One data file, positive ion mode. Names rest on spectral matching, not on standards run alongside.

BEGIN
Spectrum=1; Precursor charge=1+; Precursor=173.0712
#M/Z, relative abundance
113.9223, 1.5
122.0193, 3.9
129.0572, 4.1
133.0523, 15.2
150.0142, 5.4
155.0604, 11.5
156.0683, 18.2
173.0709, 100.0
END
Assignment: C10H9N2O+; most likely C10H8N2O as [M+H]+. No structure assigned. Observed at 71 s.
Possible structures for C10H8N2O [M+H]+ (probability): 4-quinolylaldoxime, ON=Cc1ccnc2ccccc12, p=18%; 1-oxido-2-phenylpyrazin-1-ium, [O-][n+]1ccncc1-c1ccccc1, p=18%; 1-oxido-3-phenylpyrazin-1-ium, [O-][n+]1ccnc(-c2ccccc2)c1, p=3%; not listed, p=61%

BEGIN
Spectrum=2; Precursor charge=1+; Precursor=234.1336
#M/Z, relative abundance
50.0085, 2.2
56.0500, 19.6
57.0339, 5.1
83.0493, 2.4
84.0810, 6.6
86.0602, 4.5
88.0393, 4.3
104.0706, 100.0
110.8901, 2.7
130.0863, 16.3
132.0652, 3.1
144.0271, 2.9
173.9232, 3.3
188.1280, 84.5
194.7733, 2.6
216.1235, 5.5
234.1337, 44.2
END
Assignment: C10H20NO5+; most likely C10H19NO5 as [M+H]+. No structure assigned. Likely class: Carboxylic acids and derivatives. Observed at 25 s.
Possible structures for C10H19NO5 [M+H]+ (probability): CC(C)CC(NC(C(=O)O)C(C)O)C(=O)O, p=48%; not listed, p=52%

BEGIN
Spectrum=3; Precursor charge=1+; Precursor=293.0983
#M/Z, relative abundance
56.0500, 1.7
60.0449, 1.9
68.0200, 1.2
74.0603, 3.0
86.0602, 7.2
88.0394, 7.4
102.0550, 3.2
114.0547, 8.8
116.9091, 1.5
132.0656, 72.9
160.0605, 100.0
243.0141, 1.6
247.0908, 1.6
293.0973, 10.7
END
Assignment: [M+H]+, C10H16N2O8, O=C(O)CN(CCN(CC(=O)O)CC(=O)O)CC(=O)O, EDTA [level 2]. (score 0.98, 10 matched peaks). Observed at 83 s.

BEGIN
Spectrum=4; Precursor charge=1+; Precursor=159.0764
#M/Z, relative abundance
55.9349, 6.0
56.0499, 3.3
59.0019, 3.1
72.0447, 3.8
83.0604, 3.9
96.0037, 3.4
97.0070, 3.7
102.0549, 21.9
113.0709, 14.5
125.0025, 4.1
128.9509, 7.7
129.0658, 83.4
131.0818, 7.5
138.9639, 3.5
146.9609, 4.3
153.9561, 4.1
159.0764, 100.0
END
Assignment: Ion formula C6H11N2O3+; adduct and structure open. Observed at 29 s.

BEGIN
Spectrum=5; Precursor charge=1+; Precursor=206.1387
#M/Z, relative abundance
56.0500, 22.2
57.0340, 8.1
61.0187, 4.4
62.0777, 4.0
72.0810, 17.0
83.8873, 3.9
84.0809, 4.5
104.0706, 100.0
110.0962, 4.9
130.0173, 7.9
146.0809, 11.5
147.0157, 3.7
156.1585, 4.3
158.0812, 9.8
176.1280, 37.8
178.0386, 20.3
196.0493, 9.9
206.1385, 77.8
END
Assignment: Ion formula C9H20NO4+; adduct and structure open. Observed at 27 s.

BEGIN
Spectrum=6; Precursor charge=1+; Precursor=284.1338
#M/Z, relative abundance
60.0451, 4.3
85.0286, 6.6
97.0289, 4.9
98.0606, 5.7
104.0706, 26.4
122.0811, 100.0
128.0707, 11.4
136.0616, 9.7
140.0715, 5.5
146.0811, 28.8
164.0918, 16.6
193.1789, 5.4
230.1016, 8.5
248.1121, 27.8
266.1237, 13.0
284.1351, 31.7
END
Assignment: Best formula C10H21NO8 as [M+H]+; not identified further. Observed at 23 s.

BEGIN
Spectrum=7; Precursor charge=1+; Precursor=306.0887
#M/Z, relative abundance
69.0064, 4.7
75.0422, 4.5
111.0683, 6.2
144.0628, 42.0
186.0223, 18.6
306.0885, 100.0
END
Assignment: Ion formula C12H17N3NaO3S+; adduct and structure open. Observed at 116 s.
Possible structures for C12H17N3O3S [M+Na]+ (probability): Cariporide, CC(C)c1ccc(C(=O)NC(=N)N)cc1S(C)(=O)=O, p=27%; not listed, p=73%

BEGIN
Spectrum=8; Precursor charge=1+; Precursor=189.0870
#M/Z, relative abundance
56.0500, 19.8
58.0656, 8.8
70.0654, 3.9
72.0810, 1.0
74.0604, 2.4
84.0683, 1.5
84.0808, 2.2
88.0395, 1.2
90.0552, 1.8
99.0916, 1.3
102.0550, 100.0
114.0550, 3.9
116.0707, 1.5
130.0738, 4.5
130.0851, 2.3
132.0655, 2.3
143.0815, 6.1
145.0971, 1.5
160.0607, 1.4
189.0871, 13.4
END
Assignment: Ion formula C7H13N2O4+; adduct and structure open. Likely class: Carboxylic acids and derivatives. May be an in-source fragment. Observed at 24 s.

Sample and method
Source given for the study: environmental samples
Mass spectrometer: Q Exactive
Run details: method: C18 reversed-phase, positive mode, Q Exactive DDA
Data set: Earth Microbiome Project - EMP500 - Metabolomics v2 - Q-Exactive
